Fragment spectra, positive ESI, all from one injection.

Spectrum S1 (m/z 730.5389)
strong (>30%): 184.0740 [C5H15NO4P+]
medium (5-30%): 730.5370 [C40H77NO8P+ (precursor)] 124.9997 [C2H6O4P+] 185.0775
Call: The ion is C40H77NO8P+. Class: Glycerophospholipids. Confidence 1.00. Retention time: 13.2 min.

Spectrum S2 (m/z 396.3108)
strong (>30%): 396.3123 [C23H42NO4+ (precursor)] 85.0293 [C4H5O2+]
weak (<5%): 144.1033 [C7H14NO2+] 217.1968 [C16H25+] 121.1022 [C9H13+] 81.0710 [C6H9+] 394.2952 86.0333 97.1006 235.2045 253.1488 137.0963 109.1022
Call: The ion is C23H42NO4+. Class: Fatty Acyls. Confidence 1.00. Retention time: 7.9 min.

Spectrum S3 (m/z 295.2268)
strong (>30%): 277.2166 [C18H29O2+] 119.0848
medium (5-30%): 93.0709 [C7H9+] 295.2267 [C18H31O3+ (precursor)] 81.0697 [C6H9+] 83.0870 259.2067 [C18H27O+] 278.2155 149.1343 [C11H17+] 189.1132 121.1011 [C9H13+] 111.0809 [C7H11O+] 123.1208 159.1169 [C12H15+] 91.0538 [C7H7+] 125.0962 [C8H13O+] 133.1056 193.1246 151.1128 [C10H15O+] 99.0800 107.0858 [C8H11+] 250.2329 83.0499 [C5H7O+] 195.1440 149.0919 95.0892 151.0709 221.1203 87.0861 135.1119 241.1924 109.1033 147.1173 [C11H15+] 207.2062 231.2147 179.1415
Call: The ion is C18H31O3+. Confidence 1.00. Retention time: 7.5 min.

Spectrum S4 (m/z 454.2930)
strong (>30%): 313.2759 [C19H37O3+]
medium (5-30%): 184.0730 314.2787 454.2913 [C21H45NO7P+ (precursor)] 312.2593
weak (<5%): 127.0386 435.2738 239.2387 282.2762 445.6690
Call: The ion is C21H45NO7P+. Class: Glycerophospholipids. Confidence 0.99. Retention time: 8.2 min.

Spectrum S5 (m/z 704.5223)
strong (>30%): 184.0733 [C5H15NO4P+]
medium (5-30%): 704.5226 [C38H75NO8P+ (precursor)] 185.0787 125.0002 [C2H6O4P+]
weak (<5%): 702.5789
Call: [M+H]+ of PC 30:1, C38H74NO8P (rule-based lipid annotation). Retention time: 12.9 min.

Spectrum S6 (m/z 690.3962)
strong (>30%): 184.0742 690.3958 [C32H62NNaO11P+ (precursor)]
medium (5-30%): 507.3288 [C29H48O5P+] 631.3232 [C29H53NaO11P+] 86.0974 [C5H12N+] 185.0762 313.2752 [C19H37O3+] 508.3373 125.0002
Call: The ion is C32H62NNaO11P+. Class: Glycerophospholipids. Confidence 0.97. Retention time: 8.7 min.

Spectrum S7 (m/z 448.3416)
strong (>30%): 448.3425 [C27H46NO4+ (precursor)]
medium (5-30%): 85.0291 [C4H5O2+]
weak (<5%): 184.0737 [C9H12O4+•] 144.1025 [C7H14NO2+] 107.0855 [C8H11+] 81.0706 [C6H9+] 121.1022 [C9H13+] 79.0554 [C6H7+] 157.0511 [C7H9O4+] 177.1631 93.0714 [C7H9+] 95.0859 [C7H11+] 135.1212 145.1025 [C11H13+] 131.0880 203.1442 [C14H19O+] 119.0849 103.0403 [C4H7O3+] 83.0867 [C6H11+] 147.1146 149.0944 175.1460 133.1017 [C10H13+] 109.1020 [C8H13+] 91.0556 [C7H7+] 161.1346 171.1196 185.1349 189.1248 249.1878 104.1054 133.0697 122.1056 389.2676 105.0453
Call: Fragments are those of a acylcarnitine. Mass fits CAR 20:4, C27H45NO4, as [M+H]+. Double-bond position and branching are not determined. Retention time: 8.6 min.

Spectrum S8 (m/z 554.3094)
strong (>30%): 413.2900 [C23H41O6+] 142.0273 [C2H9NO4P+] 414.2926
medium (5-30%): 554.3080 [C25H49NO10P+ (precursor)] 313.2712 184.0740 [C5H15NO4P+] 415.3010 [C23H44O4P+] 101.0245 [C4H5O3+] 175.0611 [C7H11O5+]
weak (<5%): 95.0861 [C7H11+] 478.3263 255.0281 81.0718 316.0848 257.2493 282.2753
Call: The ion is C25H49NO10P+. Class: Glycerophospholipids. Confidence 0.97. Retention time: 8.5 min.

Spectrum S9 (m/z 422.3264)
strong (>30%): 422.3265 [C25H44NO4+ (precursor)]
medium (5-30%): 85.0294 [C4H5O2+] 81.0709 [C6H9+]
weak (<5%): 95.0865 [C7H11+] 144.1022 [C7H14NO2+] 109.1014 [C8H13+] 184.0747 [C9H12O4+•] 123.1171 [C9H15+] 124.9980 420.2538 86.0343 96.0889 133.1004 363.2578 133.0921 240.1003 83.0861 173.1296 372.7273 130.0504
Call: Level 3: CAR 18:3 | C25H43NO4 | [M+H]+. Retention time: 8.2 min.

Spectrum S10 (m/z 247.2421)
strong (>30%): 247.2426 [C18H31+ (precursor)]
medium (5-30%): 135.1177 [C10H15+] 121.1020 [C9H13+] 149.1344 107.0870 [C8H11+] 81.0710 [C6H9+] 95.0864 [C7H11+] 163.1501 93.0707 [C7H9+] 109.1015 [C8H13+] 151.1476 136.1209
weak (<5%): 177.1672 123.1159 192.1809 124.0886 191.1783 79.0552 [C6H7+] 179.1792 83.0852 [C6H11+] 111.1159 165.1640 [C12H21+] 108.0893 122.1039 110.1084 207.1342 119.0869 [C9H11+] 91.0555 [C7H7+] 147.1175 [C11H15+] 97.0956 121.0263 176.1204 137.0486 193.2038 205.1980 125.1340
Call: The ion is C18H31+. Confidence 1.00. Retention time: 10.3 min.

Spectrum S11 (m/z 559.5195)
strong (>30%): 280.2638 [C18H34NO+] 263.2376 [C18H31O+]
medium (5-30%): 245.2280 [C18H29+] 281.2656 264.2412 109.1022 [C8H13+] 123.1178 [C9H15+] 142.1221 95.0862 [C7H11+] 81.0711 [C6H9+] 165.1650 [C12H21+] 135.1157 163.1480 83.0863 [C6H11+] 156.1395 [C9H18NO+] 111.0815 [C7H11O+] 151.1499 [C11H19+] 133.1002 198.1852 161.1319
weak (<5%): 97.1023 [C7H13+] 149.1316 184.1681 184.0758 147.1180 175.1491 128.1059 189.1654 125.0948 282.2647
Call: The ion is C36H67N2O2+. Confidence 0.97. Retention time: 9.6 min.

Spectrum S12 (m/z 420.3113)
strong (>30%): 420.3093
medium (5-30%): 184.0733 [C9H12O4+•] 85.0303 95.0859 [C7H11+]
weak (<5%): 133.1052 145.1016 [C11H13+] 367.1828 144.1040 175.1491 [C13H19+] 113.0939 367.2978 93.0709 [C7H9+] 131.0865 [C10H11+] 91.0538 [C7H7+] 171.1190 169.1032 81.0716 257.0401 400.3288 354.7176 410.7111 199.0638 241.1591 361.2370 161.0213 349.1774 79.0584 265.0849 355.2086 345.0379 142.0806 418.2279 353.7294 361.1832 118.9237 147.1176 [C11H15+]
Call: [M+H]+ of CAR 18:4, C25H41NO4 (rule-based lipid annotation). Retention time: 7.8 min.

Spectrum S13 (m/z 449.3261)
strong (>30%): 413.3068 [C27H41O3+] 414.3088
medium (5-30%): 184.0729 395.2942 415.3166 157.0885 215.1808 [C16H23+] 255.2122 [C19H27+] 241.1962 [C18H25+] 369.3151 149.1320 119.0861 [C9H11+] 135.1193 397.3086 229.1960 [C17H25+] 133.1023 [C10H13+] 173.1304 431.3226 370.3147 396.2961 161.1329 [C12H17+] 121.1043 171.1168 147.1147 227.1815 [C17H23+] 189.1637 416.3214 203.1812 [C15H23+] 145.1031 137.1318 263.1670 [C16H23O3+] 351.3072 [C26H39+] 109.1019 [C8H13+] 187.1544 281.2250 367.1765
Call: The ion is C27H45O5+. Class: Steroids and steroid derivatives. Confidence 0.99. Retention time: 7.9 min.

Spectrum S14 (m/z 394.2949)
strong (>30%): 394.2957 [C23H40NO4+ (precursor)]
medium (5-30%): 85.0292 [C4H5O2+]
weak (<5%): 93.0729 144.1025 [C7H14NO2+] 121.1020 [C9H13+] 191.1797 [C14H23+] 81.0708 [C6H9+] 95.0867 [C7H11+] 157.0503 [C7H9O4+] 107.0856 [C8H11+] 135.1190 335.2257 79.0557 184.0753 159.1198 86.0321 149.1318 131.0891 233.1912 [C16H25O+] 189.1681 91.0546 [C7H7+] 247.1268 83.0860 215.1775 251.1257 254.1567 137.1379 105.0712
Call: CAR 16:3, C23H39NO4, [M+H]+; acylcarnitine by its class-specific fragments. Retention time: 7.6 min.

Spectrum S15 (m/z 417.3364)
strong (>30%): 137.0607 [C8H9O2+] 417.3346 [C27H45O3+ (precursor)]
medium (5-30%): 184.0759 191.1087 [C12H15O2+] 119.0858 [C9H11+] 399.3264 [C27H43O2+] 415.3181 121.1001 185.0847 202.1654 397.3130 292.1521 161.0995 160.1249 95.0851 [C7H11+] 222.0867 203.1073 [C13H15O2+] 138.0648 177.0891 275.2749 [C20H35+]
weak (<5%): 254.2013 343.2606 125.0022 338.2288 106.0495 198.9949 86.0957 221.1962 367.1873 221.1592 410.2506 144.0790 183.0696 165.1308 157.0850 277.2086
Call: The ion is C27H45O3+. Confidence 0.97. Retention time: 8.0 min.

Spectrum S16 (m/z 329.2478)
strong (>30%): 329.2483 [C22H33O2+ (precursor)]
medium (5-30%): 131.0862 [C10H11+] 133.1021 [C10H13+] 159.1175 [C12H15+] 119.0863 [C9H11+] 117.0714 [C9H9+] 311.2389 [C22H31O+] 147.1178 [C11H15+] 145.1013 [C11H13+] 175.1483 [C13H19+] 95.0849 201.1659 [C15H21+] 163.1479 215.1811 [C16H23+] 173.1338 [C13H17+] 207.1397 [C13H19O2+] 109.1020 [C8H13+] 135.1183 [C10H15+] 161.1338 [C12H17+] 187.1481 [C14H19+] 147.0791 107.0852 [C8H11+] 93.0704 [C7H9+] 121.1033 247.1723 201.1255 91.0552 [C7H7+] 293.2264 269.2279 [C20H29+] 81.0703 [C6H9+]
weak (<5%): 143.0859 [C11H11+] 169.1037 79.0554 [C6H7+] 245.1525 153.0925 [C9H13O2+] 157.1017 [C12H13+]
Call: [M+H]+ of C22H32O2. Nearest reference: FA 22:6; the fit is partial. The chain is known only by its carbons and double bonds. Belongs to fatty acid. Retention time: 10.2 min.

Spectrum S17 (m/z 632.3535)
strong (>30%): 184.0734 632.3546 [C29H56NNaO10P+ (precursor)] 449.2879 [C24H42NaO6+]
medium (5-30%): 573.2831 [C26H47NaO10P+] 125.0000 86.0978 [C5H12N+] 450.2922 146.9828 [C2H5NaO4P+] 629.3510 574.2841 185.0765
weak (<5%): 610.3672 317.0411 162.9462 427.3015 630.3420 133.0860
Call: The ion is C29H56NNaO10P+. Class: Glycerophospholipids. Confidence 0.99. Retention time: 8.6 min.

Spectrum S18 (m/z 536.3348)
strong (>30%): 536.3354 [C26H51NO8P+ (precursor)] 184.0736 [C5H15NO4P+] 104.1085 [C5H14NO+]
medium (5-30%): 125.0006 [C2H6O4P+] 185.0822 [C9H13O4+] 86.0961 [C5H12N+]
weak (<5%): 105.1123 481.2950 [C23H46O8P+] 133.0997 463.2656 201.1588 335.2253 148.0020 353.2625 181.0263 [C5H10O5P+] 518.3259 [C26H49NO7P+] 135.1160 386.1548 532.9699 328.1334 406.1180 254.0910 271.2405 381.3159 183.1386 480.2608 502.2422 422.8149 520.2658 356.1852 499.2957 329.1951 449.7315 466.2077 519.2226 396.2892
Call: C26H51NO8P+; most likely C26H50NO8P as [M+H]+. No structure assigned. Class: Glycerophospholipids. Confidence 0.93. Retention time: 7.3 min.

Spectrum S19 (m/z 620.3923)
strong (>30%): 184.0739 [C5H15NO4P+] 620.3903 [C31H59NO9P+ (precursor)]
medium (5-30%): 125.0008 [C2H6O4P+]
weak (<5%): 86.0971 [C5H12N+] 185.0766 617.3655
Call: The ion is C31H59NO9P+. Class: Glycerophospholipids. Confidence 0.99. Retention time: 9.0 min.

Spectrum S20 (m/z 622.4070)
strong (>30%): 184.0739 [C5H15NO4P+]
medium (5-30%): 622.4052 [C31H61NO9P+ (precursor)] 125.0007 [C2H6O4P+]
weak (<5%): 185.0777 86.0964
Call: C31H61NO9P+; most likely C31H61NO9P as [M]+. No structure assigned. Class: Glycerophospholipids. Confidence 0.94. Retention time: 8.9 min.

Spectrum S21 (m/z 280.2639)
strong (>30%): 280.2642 [C18H34NO+ (precursor)] 263.2376 [C18H31O+] 245.2272 [C18H29+]
medium (5-30%): 109.1021 [C8H13+] 81.0711 [C6H9+] 95.0865 [C7H11+] 97.1022 [C7H13+] 264.2414 83.0865 [C6H11+] 123.1175 [C9H15+] 137.1332 [C10H17+] 135.1179 [C10H15+] 128.1086 [C7H14NO+] 121.1023 [C9H13+] 156.1395 [C9H18NO+] 114.0931 184.1702 [C11H22NO+] 133.1021 [C10H13+] 142.1248 165.1642 [C12H21+] 149.1335 [C11H17+] 161.1345 163.1494 [C12H19+] 246.2297 170.1545 [C10H20NO+] 179.1816 198.1861 [C12H24NO+] 151.1483 [C11H19+] 147.1178 [C11H15+] 97.0651 [C6H9O+] 111.1184 [C8H15+] 175.1489 100.0767 [C5H10NO+]
weak (<5%): 189.1639 107.0866 [C8H11+] 119.0868 [C9H11+]
Call: The ion is C18H34NO+. Confidence 1.00. Retention time: 9.6 min.

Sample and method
Source: Mus musculus
Mass spectrometer: maXis 4G
Preparation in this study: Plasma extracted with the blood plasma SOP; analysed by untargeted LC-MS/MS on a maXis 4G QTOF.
Sample: group: germ-free mouse
Dataset: Nobel twin study blood plasma
